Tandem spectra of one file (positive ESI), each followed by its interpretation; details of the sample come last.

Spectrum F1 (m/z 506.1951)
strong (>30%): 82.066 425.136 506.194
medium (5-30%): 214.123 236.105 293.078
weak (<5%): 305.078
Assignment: Unassigned. Observed at 2195 s.

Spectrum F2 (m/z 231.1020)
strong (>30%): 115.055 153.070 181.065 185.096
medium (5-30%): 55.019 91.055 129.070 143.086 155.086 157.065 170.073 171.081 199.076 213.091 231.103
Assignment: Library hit: Kawain; C14H14O3; [M+H]+; COC1=CC(=O)OC(C=Cc2ccccc2)C1. (Kavalactones). Observed at 2196 s.
Peaks: 231.103 C14H15O3+ precursor; 213.091 C14H13O2+ (loss of H2O); 199.076 C13H11O2+ (loss of CH4O); 185.096 C13H13O+ (loss of CH2O2); 181.065 C13H9O+ (loss of CH6O2); 171.081 C12H11O+ (loss of C2H4O2); 157.065 C11H9O+ (loss of C3H6O2); 155.086 C12H11+ (loss of C2H4O3); 153.070 C12H9+ (loss of C2H6O3); 143.086 C11H11+ (loss of C3H4O3); 129.070 C10H9+; 115.055 C9H7+; 91.055 C7H7+ benzyl/tropylium; 55.019 C3H3O+

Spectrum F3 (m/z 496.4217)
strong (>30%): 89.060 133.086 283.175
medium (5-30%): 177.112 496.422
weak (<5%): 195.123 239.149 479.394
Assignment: Likely formula C26H54O7 ([M+NH4]+, ion C26H58NO7+). Likely class: Organooxygen compounds. Observed at 2197 s.
Structure candidates for C26H54O7 [M+NH4]+, most likely first: 0.30 3,6,9,12,15,18-Hexaoxadotriacontan-1-ol, CCCCCCCCCCCCCCOCCOCCOCCOCCOCCOCCO; 0.07 CCCCCCCCCCCCC(C)OCCOCCOCCOCCOCCOCCO (in silico); 0.63 other
Peaks: 496.422 C26H58NO7+ precursor; 283.175 C12H27O7+; 239.149 C10H23O6+; 195.123 C8H19O5+

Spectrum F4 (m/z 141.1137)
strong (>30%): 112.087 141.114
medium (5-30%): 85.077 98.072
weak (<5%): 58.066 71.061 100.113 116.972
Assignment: Methenamine, C6H12N4, [M+H]+, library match (level 2). SMILES C1N2CN3CN1CN(C2)C3. Compound class: Organoheterocyclic compounds > Triazinanes. Observed at 2197 s.
Peaks: 141.114 C6H13N4+ precursor; 112.087 C5H10N3+ (loss of CH3N); 98.072 C4H8N3+ (loss of C2H5N); 85.077 C4H9N2+ (loss of C2H4N2); 71.061 C3H7N2+ (loss of C3H6N2); 58.066 C3H8N+ (loss of C3H5N3)

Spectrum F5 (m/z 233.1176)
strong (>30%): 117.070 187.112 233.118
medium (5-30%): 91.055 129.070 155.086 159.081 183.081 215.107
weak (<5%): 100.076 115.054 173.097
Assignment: Dihydrokavain, C14H16O3, [M+H]+, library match (level 2). SMILES COC1=CC(=O)OC(CCc2ccccc2)C1 No standard was run, so an isomer is possible. Class: Phenylpropanoids and polyketides / Kavalactones. Observed at 2198 s.
Peaks: 233.118 C14H17O3+ precursor; 215.107 C14H15O2+ (loss of H2O); 187.112 C13H15O+ (loss of CH2O2); 183.081 C13H11O+ (loss of CH6O2); 173.097 C12H13O+ (loss of C2H4O2); 159.081 C11H11O+ (loss of C3H6O2); 155.086 C12H11+ (loss of C2H6O3); 129.070 C10H9+; 117.070 C9H9+; 115.054 C9H7+; 91.055 C7H7+ benzyl/tropylium

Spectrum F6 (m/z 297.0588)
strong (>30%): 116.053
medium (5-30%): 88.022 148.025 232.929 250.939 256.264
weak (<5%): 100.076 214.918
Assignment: Formula C10H20N2S4, ion [M+H]+. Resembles Disulfiram (CCN(CC)C(=S)SSC(=S)N(CC)CC) but not peak for peak; possibly an isomer. Observed at 2199 s.

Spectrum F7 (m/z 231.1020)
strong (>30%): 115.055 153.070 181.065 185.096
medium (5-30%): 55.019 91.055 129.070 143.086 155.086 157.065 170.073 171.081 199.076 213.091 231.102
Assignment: Level 2: Kawain | C14H14O3 | [M+H]+ | COC1=CC(=O)OC(C=Cc2ccccc2)C1. Belongs to Phenylpropanoids and polyketides > Kavalactones. Observed at 2202 s.
Peaks: 231.102 C14H15O3+ precursor; 213.091 C14H13O2+ (loss of H2O); 199.076 C13H11O2+ (loss of CH4O); 185.096 C13H13O+ (loss of CH2O2); 181.065 C13H9O+ (loss of CH6O2); 171.081 C12H11O+ (loss of C2H4O2); 157.065 C11H9O+ (loss of C3H6O2); 155.086 C12H11+ (loss of C2H4O3); 153.070 C12H9+ (loss of C2H6O3); 143.086 C11H11+ (loss of C3H4O3); 129.070 C10H9+; 115.055 C9H7+; 91.055 C7H7+ benzyl/tropylium; 55.019 C3H3O+

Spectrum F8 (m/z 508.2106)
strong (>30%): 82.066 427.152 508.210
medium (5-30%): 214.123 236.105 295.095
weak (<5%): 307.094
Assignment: Not annotated. Observed at 2202 s.

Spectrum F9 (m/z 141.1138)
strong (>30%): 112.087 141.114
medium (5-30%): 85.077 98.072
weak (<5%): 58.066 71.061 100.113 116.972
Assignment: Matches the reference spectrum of Methenamine. Formula C6H12N4, ion [M+H]+, structure C1N2CN3CN(C2)CN1C3. (Organoheterocyclic compounds / Triazinanes). Observed at 2203 s.
Peaks: 141.114 C6H13N4+ precursor; 112.087 C5H10N3+ (loss of CH3N); 98.072 C4H8N3+ (loss of C2H5N); 85.077 C4H9N2+ (loss of C2H4N2); 71.061 C3H7N2+ (loss of C3H6N2); 58.066 C3H8N+ (loss of C3H5N3)

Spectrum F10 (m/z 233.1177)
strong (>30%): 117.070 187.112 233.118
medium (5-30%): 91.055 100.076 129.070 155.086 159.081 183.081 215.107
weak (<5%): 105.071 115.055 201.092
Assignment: Level 2: Dihydrokavain | C14H16O3 | [M+H]+ | COC1=CC(=O)OC(CCc2ccccc2)C1 No standard was run, so an isomer is possible. Observed at 2204 s.
Peaks: 233.118 C14H17O3+ precursor; 215.107 C14H15O2+ (loss of H2O); 201.092 C13H13O2+ (loss of CH4O); 187.112 C13H15O+ (loss of CH2O2); 183.081 C13H11O+ (loss of CH6O2); 159.081 C11H11O+ (loss of C3H6O2); 155.086 C12H11+ (loss of C2H6O3); 129.070 C10H9+; 117.070 C9H9+; 115.055 C9H7+; 105.071 C8H9+ from *CCc1ccccc1; 91.055 C7H7+ benzyl/tropylium

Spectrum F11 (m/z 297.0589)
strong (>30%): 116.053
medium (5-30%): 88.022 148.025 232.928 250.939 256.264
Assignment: [M+H]+ of Disulfiram (C10H20N2S4); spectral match. CCN(CC)C(=S)SSC(=S)N(CC)CC A positional isomer or stereoisomer could give the same spectrum. (Organic nitrogen compounds > Organonitrogen compounds). Observed at 2204 s.

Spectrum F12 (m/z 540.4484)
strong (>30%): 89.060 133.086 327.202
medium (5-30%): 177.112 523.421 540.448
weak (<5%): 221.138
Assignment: Likely formula C28H58O8 ([M+NH4]+, ion C28H62NO8+). Likely class: Organooxygen compounds. Observed at 2205 s.
Structure candidates for C28H58O8 [M+NH4]+, most likely first: 0.59 CCCCCCCCCCCCCCOCCOCCOCCOCCOCCOCCOCCO; 0.41 other
Peaks: 540.448 C28H62NO8+ precursor; 523.421 C28H59O8+ (loss of NH3); 327.202 C14H31O8+

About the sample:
Sample origin: Piper methysticum
MS platform: Q Exactive
Study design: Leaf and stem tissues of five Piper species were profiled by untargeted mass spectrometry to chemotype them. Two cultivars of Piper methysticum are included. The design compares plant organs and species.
Strain: Honokane
Material: leaf
Dataset: Chemotyping of leaf and stem of 5 species of the genus Piper
Accession: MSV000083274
